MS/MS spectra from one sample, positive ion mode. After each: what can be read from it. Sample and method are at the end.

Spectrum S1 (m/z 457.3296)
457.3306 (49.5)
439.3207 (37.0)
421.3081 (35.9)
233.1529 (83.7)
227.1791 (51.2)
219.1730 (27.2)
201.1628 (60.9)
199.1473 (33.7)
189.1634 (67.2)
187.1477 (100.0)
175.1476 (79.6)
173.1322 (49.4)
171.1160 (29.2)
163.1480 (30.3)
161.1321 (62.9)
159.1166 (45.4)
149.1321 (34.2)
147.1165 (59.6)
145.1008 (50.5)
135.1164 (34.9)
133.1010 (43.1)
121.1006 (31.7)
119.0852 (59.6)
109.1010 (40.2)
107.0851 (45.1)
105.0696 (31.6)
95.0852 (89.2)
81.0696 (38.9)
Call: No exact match. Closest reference: Asiatic Acid, CC1CCC2(C(=O)O)CCC3(C)C(=CCC4C5(C)CC(O)C(O)C(C)(CO)C5CCC43C)C2C1C ([M+H-H2O]+ 471.3469), shifted by -14.0157 (-CH2). (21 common, 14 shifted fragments) Ion formula C29H45O4+. The formula is firmer than the structure. Retention time: 5.4 min.
Assigned peaks: 81.0696: C6H9+; 95.0852: C7H11+; 105.0696: C8H9+; 107.0851: C8H11+; 109.1010: C8H13+; 119.0852: C9H11+; 121.1006: C9H13+; 133.1010: C10H13+; 135.1164: C10H15+; 145.1008: C11H13+; 147.1165: C11H15+; 149.1321: C11H17+; 159.1166: C12H15+; 161.1321: C12H17+; 163.1480: C12H19+; 171.1160: C13H15+; 173.1322: C13H17+; 175.1476: C13H19+; 187.1477: C14H19+; 189.1634: C14H21+; 199.1473: C15H19+; 201.1628: C15H21+; 219.1730: C15H23O+; 233.1529: C15H21O2+; 421.3081: C29H41O2+; 439.3207: C29H43O3+; 457.3306: C29H45O4+ precursor

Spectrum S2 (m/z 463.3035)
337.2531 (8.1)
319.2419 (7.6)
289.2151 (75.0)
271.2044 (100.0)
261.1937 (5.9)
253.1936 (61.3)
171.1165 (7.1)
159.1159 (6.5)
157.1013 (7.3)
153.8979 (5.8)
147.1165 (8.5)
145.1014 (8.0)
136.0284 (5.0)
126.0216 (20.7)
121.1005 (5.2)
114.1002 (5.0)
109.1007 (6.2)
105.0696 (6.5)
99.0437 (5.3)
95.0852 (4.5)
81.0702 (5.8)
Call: Ion C27H43O6+, likely [M+H]+ of C27H42O6; structure open. Retention time: 5.2 min.
Assigned peaks: 81.0702: C6H9+; 95.0852: C7H11+; 99.0437: C5H7O2+; 105.0696: C8H9+; 109.1007: C8H13+; 121.1005: C9H13+; 145.1014: C11H13+; 147.1165: C11H15+; 157.1013: C12H13+; 159.1159: C12H15+; 171.1165: C13H15+; 253.1936: C19H25+; 271.2044: C19H27O+; 289.2151: C19H29O2+; 319.2419: C24H31+; 337.2531: C24H33O+

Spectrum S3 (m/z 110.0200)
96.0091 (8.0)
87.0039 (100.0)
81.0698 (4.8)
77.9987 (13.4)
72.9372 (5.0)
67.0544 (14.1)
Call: No confident match or formula. Retention time: 5.1 min.

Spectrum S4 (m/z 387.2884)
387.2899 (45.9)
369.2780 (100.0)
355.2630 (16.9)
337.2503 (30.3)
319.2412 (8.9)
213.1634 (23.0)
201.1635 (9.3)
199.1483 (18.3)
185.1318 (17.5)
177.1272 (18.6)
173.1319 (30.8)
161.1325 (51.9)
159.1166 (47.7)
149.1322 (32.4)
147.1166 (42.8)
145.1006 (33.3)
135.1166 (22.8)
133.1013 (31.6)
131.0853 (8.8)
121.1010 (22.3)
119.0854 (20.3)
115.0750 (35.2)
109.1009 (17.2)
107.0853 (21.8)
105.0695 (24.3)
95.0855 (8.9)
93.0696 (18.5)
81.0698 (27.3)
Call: The ion is C25H39O3+. Retention time: 5.3 min.
Assigned peaks: 81.0698: C6H9+; 93.0696: C7H9+; 95.0855: C7H11+; 105.0695: C8H9+; 107.0853: C8H11+; 109.1009: C8H13+; 115.0750: C6H11O2+; 119.0854: C9H11+; 121.1010: C9H13+; 131.0853: C10H11+; 133.1013: C10H13+; 135.1166: C10H15+; 145.1006: C11H13+; 147.1166: C11H15+; 149.1322: C11H17+; 159.1166: C12H15+; 161.1325: C12H17+; 173.1319: C13H17+; 177.1272: C12H17O+; 185.1318: C14H17+; 199.1483: C15H19+; 201.1635: C15H21+; 213.1634: C16H21+; 319.2412: C24H31+; 337.2503: C24H33O+; 355.2630: C24H35O2+; 369.2780: C25H37O2+; 387.2899: C25H39O3+ precursor

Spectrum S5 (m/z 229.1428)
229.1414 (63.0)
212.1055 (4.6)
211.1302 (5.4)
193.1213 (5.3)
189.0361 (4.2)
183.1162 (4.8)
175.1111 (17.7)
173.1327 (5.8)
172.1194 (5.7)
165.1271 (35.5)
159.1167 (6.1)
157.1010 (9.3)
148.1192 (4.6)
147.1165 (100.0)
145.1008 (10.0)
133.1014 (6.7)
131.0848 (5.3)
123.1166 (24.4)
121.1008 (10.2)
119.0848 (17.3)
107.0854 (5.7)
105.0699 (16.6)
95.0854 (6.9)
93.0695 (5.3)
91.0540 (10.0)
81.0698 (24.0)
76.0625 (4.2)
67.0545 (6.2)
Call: Unassigned. Retention time: 5.0 min.

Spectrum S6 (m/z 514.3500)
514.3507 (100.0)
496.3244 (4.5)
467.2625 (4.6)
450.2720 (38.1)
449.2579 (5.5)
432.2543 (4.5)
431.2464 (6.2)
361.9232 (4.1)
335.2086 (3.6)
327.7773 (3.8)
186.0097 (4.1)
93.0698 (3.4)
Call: Unassigned. Retention time: 5.2 min.

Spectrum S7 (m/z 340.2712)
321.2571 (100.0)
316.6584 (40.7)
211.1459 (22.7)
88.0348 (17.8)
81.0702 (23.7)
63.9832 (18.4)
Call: Unassigned. Retention time: 5.2 min.

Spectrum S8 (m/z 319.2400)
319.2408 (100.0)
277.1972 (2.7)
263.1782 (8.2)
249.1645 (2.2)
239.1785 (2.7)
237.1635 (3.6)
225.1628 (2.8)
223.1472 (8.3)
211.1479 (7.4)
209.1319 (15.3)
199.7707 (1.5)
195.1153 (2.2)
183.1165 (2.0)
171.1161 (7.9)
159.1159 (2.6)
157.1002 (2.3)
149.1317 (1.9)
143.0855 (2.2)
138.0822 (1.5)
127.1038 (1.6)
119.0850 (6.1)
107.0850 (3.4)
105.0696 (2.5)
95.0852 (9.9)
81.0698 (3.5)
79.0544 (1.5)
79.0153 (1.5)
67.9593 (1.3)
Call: The ion is C24H31+. Retention time: 5.4 min.
Assigned peaks: 79.0544: C6H7+; 81.0698: C6H9+; 95.0852: C7H11+; 105.0696: C8H9+; 107.0850: C8H11+; 119.0850: C9H11+; 143.0855: C11H11+; 149.1317: C11H17+; 157.1002: C12H13+; 159.1159: C12H15+; 171.1161: C13H15+; 183.1165: C14H15+; 209.1319: C16H17+; 211.1479: C16H19+; 223.1472: C17H19+; 225.1628: C17H21+; 237.1635: C18H21+; 239.1785: C18H23+; 263.1782: C20H23+; 319.2408: C24H31+ precursor

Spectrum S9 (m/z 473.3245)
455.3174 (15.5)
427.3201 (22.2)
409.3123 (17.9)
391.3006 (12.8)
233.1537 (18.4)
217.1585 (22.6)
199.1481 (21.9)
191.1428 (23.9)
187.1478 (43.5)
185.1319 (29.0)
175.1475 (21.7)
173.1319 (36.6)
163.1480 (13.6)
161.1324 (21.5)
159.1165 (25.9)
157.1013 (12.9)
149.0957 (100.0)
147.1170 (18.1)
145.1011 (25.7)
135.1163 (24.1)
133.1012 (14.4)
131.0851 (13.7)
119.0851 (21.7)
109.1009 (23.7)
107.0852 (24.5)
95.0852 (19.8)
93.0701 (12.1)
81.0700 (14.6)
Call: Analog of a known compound (C=C(C)C1CCC2(C(=O)O)CCC3(C)C(CCC4C5(C)CCC(=O)C(C)(C)C5C(O)CC43C)C12); mass difference +1.9793, +O -CH2. 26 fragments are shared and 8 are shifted. That gives C29H44O5 ([M+H]+). The link is tentative. Retention time: 5.0 min.
Assigned peaks: 81.0700: C6H9+; 93.0701: C7H9+; 95.0852: C7H11+; 107.0852: C8H11+; 109.1009: C8H13+; 119.0851: C9H11+; 131.0851: C10H11+; 133.1012: C10H13+; 135.1163: C10H15+; 145.1011: C11H13+; 147.1170: C11H15+; 149.0957: C10H13O+; 157.1013: C12H13+; 159.1165: C12H15+; 161.1324: C12H17+; 163.1480: C12H19+; 173.1319: C13H17+; 175.1475: C13H19+; 185.1319: C14H17+; 187.1478: C14H19+; 191.1428: C13H19O+; 199.1481: C15H19+; 217.1585: C15H21O+; 233.1537: C15H21O2+; 391.3006: C28H39O+

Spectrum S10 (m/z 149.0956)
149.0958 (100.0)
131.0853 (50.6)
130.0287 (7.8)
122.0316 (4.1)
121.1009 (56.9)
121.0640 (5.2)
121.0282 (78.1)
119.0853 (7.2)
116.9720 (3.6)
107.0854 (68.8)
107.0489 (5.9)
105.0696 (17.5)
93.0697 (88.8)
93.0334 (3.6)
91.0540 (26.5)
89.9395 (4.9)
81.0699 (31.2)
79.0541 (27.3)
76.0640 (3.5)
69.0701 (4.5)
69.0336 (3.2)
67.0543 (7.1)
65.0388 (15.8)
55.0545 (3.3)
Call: The ion is C10H13O+. Retention time: 5.0 min.
Assigned peaks: 65.0388: C5H5+; 67.0543: C5H7+; 69.0701: C5H9+; 79.0541: C6H7+; 81.0699: C6H9+; 91.0540: C7H7+; 93.0334: C6H5O+; 93.0697: C7H9+; 105.0696: C8H9+; 107.0489: C7H7O+; 107.0854: C8H11+; 119.0853: C9H11+; 121.0640: C8H9O+; 121.1009: C9H13+; 131.0853: C10H11+; 149.0958: C10H13O+ precursor

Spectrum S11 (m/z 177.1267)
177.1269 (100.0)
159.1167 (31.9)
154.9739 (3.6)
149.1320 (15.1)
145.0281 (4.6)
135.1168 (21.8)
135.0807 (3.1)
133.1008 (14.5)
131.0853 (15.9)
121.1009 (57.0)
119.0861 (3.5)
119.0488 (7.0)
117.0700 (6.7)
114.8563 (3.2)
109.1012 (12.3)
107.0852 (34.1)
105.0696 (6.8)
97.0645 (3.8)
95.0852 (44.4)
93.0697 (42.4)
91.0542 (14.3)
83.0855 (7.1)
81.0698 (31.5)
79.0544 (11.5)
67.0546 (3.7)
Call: The ion is C12H17O+. Retention time: 5.4 min.
Assigned peaks: 67.0546: C5H7+; 79.0544: C6H7+; 81.0698: C6H9+; 83.0855: C6H11+; 91.0542: C7H7+; 93.0697: C7H9+; 95.0852: C7H11+; 97.0645: C6H9O+; 105.0696: C8H9+; 107.0852: C8H11+; 109.1012: C8H13+; 117.0700: C9H9+; 119.0488: C8H7O+; 119.0861: C9H11+; 121.1009: C9H13+; 131.0853: C10H11+; 133.1008: C10H13+; 135.0807: C9H11O+; 135.1168: C10H15+; 149.1320: C11H17+; 159.1167: C12H15+; 177.1269: C12H17O+ precursor

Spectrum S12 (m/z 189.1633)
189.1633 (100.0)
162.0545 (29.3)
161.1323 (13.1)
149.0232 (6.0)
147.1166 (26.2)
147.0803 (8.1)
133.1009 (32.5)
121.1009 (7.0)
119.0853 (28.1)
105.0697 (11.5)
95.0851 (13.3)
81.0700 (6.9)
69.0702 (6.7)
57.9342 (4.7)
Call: The ion is C14H21+. Retention time: 5.3 min.
Assigned peaks: 69.0702: C5H9+; 81.0700: C6H9+; 95.0851: C7H11+; 105.0697: C8H9+; 119.0853: C9H11+; 121.1009: C9H13+; 133.1009: C10H13+; 147.1166: C11H15+; 161.1323: C12H17+; 189.1633: C14H21+ precursor
Ranked candidates for C14H22O [M+H-H2O]+: 6% C=C(C)C1CCC2(C)CCC(O)C=C2C1; 3% CC1(O)CCC2C=CCC3C(C21)C3(C)C (in silico); 3% CC1=CC2(C=CC(C)O2)C(C(C)C)CC1; 88% none of these

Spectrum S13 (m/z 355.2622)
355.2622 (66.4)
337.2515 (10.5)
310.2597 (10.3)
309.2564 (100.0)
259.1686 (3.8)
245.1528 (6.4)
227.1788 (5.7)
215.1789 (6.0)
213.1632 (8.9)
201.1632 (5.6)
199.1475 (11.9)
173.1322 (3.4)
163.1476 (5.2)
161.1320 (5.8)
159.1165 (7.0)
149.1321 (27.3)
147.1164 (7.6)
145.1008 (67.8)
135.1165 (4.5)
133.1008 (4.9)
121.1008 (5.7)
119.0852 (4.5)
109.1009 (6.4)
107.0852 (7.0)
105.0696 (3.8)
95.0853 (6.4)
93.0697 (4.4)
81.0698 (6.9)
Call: The ion is C24H35O2+. Class: Steroids and steroid derivatives. Retention time: 5.4 min.
Assigned peaks: 81.0698: C6H9+; 93.0697: C7H9+; 95.0853: C7H11+; 107.0852: C8H11+; 109.1009: C8H13+; 119.0852: C9H11+; 121.1008: C9H13+; 133.1008: C10H13+; 135.1165: C10H15+; 145.1008: C11H13+; 147.1164: C11H15+; 149.1321: C11H17+; 159.1165: C12H15+; 161.1320: C12H17+; 163.1476: C12H19+; 199.1475: C15H19+; 201.1632: C15H21+; 213.1632: C16H21+; 215.1789: C16H23+; 227.1788: C17H23+; 245.1528: C16H21O2+; 309.2564: C23H33+; 337.2515: C24H33O+; 355.2622: C24H35O2+ precursor

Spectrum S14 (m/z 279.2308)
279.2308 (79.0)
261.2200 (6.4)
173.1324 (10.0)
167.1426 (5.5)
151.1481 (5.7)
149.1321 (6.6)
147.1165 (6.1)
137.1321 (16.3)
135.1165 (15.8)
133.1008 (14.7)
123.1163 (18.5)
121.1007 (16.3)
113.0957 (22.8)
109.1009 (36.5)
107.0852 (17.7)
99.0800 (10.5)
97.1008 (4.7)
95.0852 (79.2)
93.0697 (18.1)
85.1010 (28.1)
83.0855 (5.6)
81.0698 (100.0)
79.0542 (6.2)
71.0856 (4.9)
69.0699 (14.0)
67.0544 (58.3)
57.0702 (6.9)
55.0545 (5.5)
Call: The ion is C18H31O2+. Class: Fatty Acyls. Retention time: 5.3 min.
Assigned peaks: 55.0545: C4H7+; 57.0702: C4H9+; 67.0544: C5H7+; 69.0699: C5H9+; 71.0856: C5H11+; 79.0542: C6H7+; 81.0698: C6H9+; 83.0855: C6H11+; 85.1010: C6H13+; 93.0697: C7H9+; 95.0852: C7H11+; 97.1008: C7H13+; 99.0800: C6H11O+; 107.0852: C8H11+; 109.1009: C8H13+; 113.0957: C7H13O+; 121.1007: C9H13+; 123.1163: C9H15+; 133.1008: C10H13+; 135.1165: C10H15+; 137.1321: C10H17+; 147.1165: C11H15+; 149.1321: C11H17+; 151.1481: C11H19+; 167.1426: C11H19O+; 261.2200: C18H29O+; 279.2308: C18H31O2+ precursor

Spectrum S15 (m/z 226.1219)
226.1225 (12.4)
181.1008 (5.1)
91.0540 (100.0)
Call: The ion is C15H16NO+. Retention time: 5.1 min.
Assigned peaks: 91.0540: C7H7+; 181.1008: C14H13+; 226.1225: C15H16NO+ precursor

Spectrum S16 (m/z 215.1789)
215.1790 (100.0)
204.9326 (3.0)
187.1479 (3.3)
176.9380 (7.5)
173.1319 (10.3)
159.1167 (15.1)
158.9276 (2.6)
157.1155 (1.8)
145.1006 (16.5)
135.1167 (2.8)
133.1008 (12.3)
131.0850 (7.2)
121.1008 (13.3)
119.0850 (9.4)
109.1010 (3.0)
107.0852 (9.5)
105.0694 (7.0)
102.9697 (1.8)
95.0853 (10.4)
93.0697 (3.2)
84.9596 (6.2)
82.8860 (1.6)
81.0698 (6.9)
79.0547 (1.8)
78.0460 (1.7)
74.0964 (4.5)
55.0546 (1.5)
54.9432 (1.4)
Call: The ion is C16H23+. Retention time: 5.1 min.
Assigned peaks: 55.0546: C4H7+; 78.0460: C6H6+•; 79.0547: C6H7+; 81.0698: C6H9+; 93.0697: C7H9+; 95.0853: C7H11+; 105.0694: C8H9+; 107.0852: C8H11+; 109.1010: C8H13+; 119.0850: C9H11+; 121.1008: C9H13+; 131.0850: C10H11+; 133.1008: C10H13+; 135.1167: C10H15+; 145.1006: C11H13+; 159.1167: C12H15+; 173.1319: C13H17+; 187.1479: C14H19+; 215.1790: C16H23+ precursor

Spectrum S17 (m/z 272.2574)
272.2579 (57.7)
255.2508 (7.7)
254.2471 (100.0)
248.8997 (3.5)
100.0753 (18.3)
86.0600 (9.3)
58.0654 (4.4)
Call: Ion C16H34NO2+, likely [M+H]+ of C16H33NO2; structure open. Retention time: 5.2 min.
Assigned peaks: 58.0654: C3H8N+; 86.0600: C4H8NO+; 100.0753: C5H10NO+; 254.2471: C16H32NO+; 272.2579: C16H34NO2+ precursor
Ranked candidates for C16H33NO2 [M+H]+: 11% CCCCCCCCCCCCN1CCOC(O)C1 (in silico); 89% none of these

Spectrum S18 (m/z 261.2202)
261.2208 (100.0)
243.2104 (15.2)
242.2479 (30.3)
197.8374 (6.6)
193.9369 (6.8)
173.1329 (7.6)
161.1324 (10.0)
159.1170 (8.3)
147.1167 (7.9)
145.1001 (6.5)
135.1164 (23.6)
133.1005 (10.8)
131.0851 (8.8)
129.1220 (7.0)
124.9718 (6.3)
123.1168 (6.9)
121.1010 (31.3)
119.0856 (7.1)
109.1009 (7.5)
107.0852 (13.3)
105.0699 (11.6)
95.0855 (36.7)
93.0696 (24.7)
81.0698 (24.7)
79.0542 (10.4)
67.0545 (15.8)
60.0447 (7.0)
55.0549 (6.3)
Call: The ion is C18H29O+. Retention time: 5.0 min.
Assigned peaks: 55.0549: C4H7+; 67.0545: C5H7+; 79.0542: C6H7+; 81.0698: C6H9+; 93.0696: C7H9+; 95.0855: C7H11+; 105.0699: C8H9+; 107.0852: C8H11+; 109.1009: C8H13+; 119.0856: C9H11+; 121.1010: C9H13+; 123.1168: C9H15+; 131.0851: C10H11+; 133.1005: C10H13+; 135.1164: C10H15+; 145.1001: C11H13+; 147.1167: C11H15+; 159.1170: C12H15+; 161.1324: C12H17+; 173.1329: C13H17+; 243.2104: C18H27+; 261.2208: C18H29O+ precursor

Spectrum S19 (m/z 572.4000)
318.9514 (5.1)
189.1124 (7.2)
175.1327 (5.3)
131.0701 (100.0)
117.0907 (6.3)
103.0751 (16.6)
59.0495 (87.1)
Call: Ion C27H58NO11+, likely [M+NH4]+ of C27H54O11; structure open. Retention time: 5.0 min.
Assigned peaks: 59.0495: C3H7O+; 103.0751: C5H11O2+; 117.0907: C6H13O2+; 131.0701: C6H11O3+; 175.1327: C9H19O3+; 189.1124: C9H17O4+
Ranked candidates for C27H54O11 [M+NH4]+: 10% CC(O)COC(C)COC(C)COC(C)COC(C)COC(C)COC(C)COC(C)COC(C)C(=O)O (in silico); 8% CC(O)COC(C)COC(C)COC(C)C(=O)OC(C)COC(C)COC(C)COC(C)COC(C)CO; 7% CC(O)COC(C)COC(C)COC(C)COC(C)COC(C)COC(C)COC(C)COCCC(=O)O; 75% none of these

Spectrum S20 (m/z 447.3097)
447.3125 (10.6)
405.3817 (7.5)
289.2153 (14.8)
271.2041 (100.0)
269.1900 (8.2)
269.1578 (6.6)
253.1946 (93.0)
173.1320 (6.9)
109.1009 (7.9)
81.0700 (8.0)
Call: The ion is C27H43O5+. Retention time: 5.0 min.
Assigned peaks: 81.0700: C6H9+; 109.1009: C8H13+; 173.1320: C13H17+; 253.1946: C19H25+; 269.1900: C19H25O+; 271.2041: C19H27O+; 289.2153: C19H29O2+; 447.3125: C27H43O5+ precursor

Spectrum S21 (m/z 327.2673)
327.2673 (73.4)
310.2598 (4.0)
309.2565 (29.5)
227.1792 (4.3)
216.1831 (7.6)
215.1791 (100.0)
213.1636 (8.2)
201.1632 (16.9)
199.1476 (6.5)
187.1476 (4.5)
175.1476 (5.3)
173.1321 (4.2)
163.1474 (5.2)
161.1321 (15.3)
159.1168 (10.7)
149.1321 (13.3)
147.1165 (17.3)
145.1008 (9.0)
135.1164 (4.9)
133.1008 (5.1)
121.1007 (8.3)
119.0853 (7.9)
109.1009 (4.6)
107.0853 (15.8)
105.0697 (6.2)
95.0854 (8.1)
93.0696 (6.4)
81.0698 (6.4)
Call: The ion is C23H35O+. Class: Steroids and steroid derivatives. Retention time: 5.1 min.
Assigned peaks: 81.0698: C6H9+; 93.0696: C7H9+; 95.0854: C7H11+; 105.0697: C8H9+; 107.0853: C8H11+; 109.1009: C8H13+; 119.0853: C9H11+; 121.1007: C9H13+; 133.1008: C10H13+; 135.1164: C10H15+; 145.1008: C11H13+; 147.1165: C11H15+; 149.1321: C11H17+; 159.1168: C12H15+; 161.1321: C12H17+; 163.1474: C12H19+; 173.1321: C13H17+; 175.1476: C13H19+; 187.1476: C14H19+; 199.1476: C15H19+; 201.1632: C15H21+; 213.1636: C16H21+; 215.1791: C16H23+; 227.1792: C17H23+; 309.2565: C23H33+; 327.2673: C23H35O+ precursor
Ranked candidates for C23H34O [M+H]+: 7% C=C1C=CCC23CCC4C(CCC5CC(O)CCC54C)C2CCC13; 6% C#CC(C)C1CCC2C3CC=C4CC(O)CCC4(C)C3CCC12C; 3% CC1CC(O)CC2CCC3=C4CCC5CCCCC5C4=CCC3C12; 84% none of these

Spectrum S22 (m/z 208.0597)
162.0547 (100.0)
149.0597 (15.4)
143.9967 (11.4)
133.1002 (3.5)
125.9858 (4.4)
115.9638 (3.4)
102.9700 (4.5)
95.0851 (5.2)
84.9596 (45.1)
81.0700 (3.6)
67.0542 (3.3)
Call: Ion C10H10NO4+, likely [M+H]+ of C10H9NO4; structure open. Retention time: 5.3 min.
Assigned peaks: 149.0597: C9H9O2+; 162.0547: C9H8NO2+
Ranked candidates for C10H9NO4 [M+H]+: 9% 2-(6-hydroxy-2-oxo-1,3-dihydroindol-3-yl)acetic acid, O=C(O)CC1C(=O)Nc2cc(O)ccc21; 6% 2-(7-hydroxy-2-oxo-1,3-dihydroindol-3-yl)acetic acid, O=C(O)CC1C(=O)Nc2c(O)cccc21; 4% 2-(5-hydroxy-2-oxo-1,3-dihydroindol-3-yl)acetic acid, O=C(O)CC1C(=O)Nc2ccc(O)cc21 (in silico); 3% 2-(5,6-dihydroxy-1H-indol-3-yl)acetic acid, O=C(O)Cc1c[nH]c2cc(O)c(O)cc12; 78% none of these

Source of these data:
Sample origin: Mus musculus
Mass spectrometer: Q Exactive
Run details: strain: C57BL/6N; treatment: BBS (control); method: C18 reverse phase, positive mode, Q Exactive; material: stool; sleep: ad libitum; extract: methanol-water (1:1); time: post stress; latitude and longitude as deposited: 42.06 N, 87.67 W
Study: ONR Primary - Stool
Accession: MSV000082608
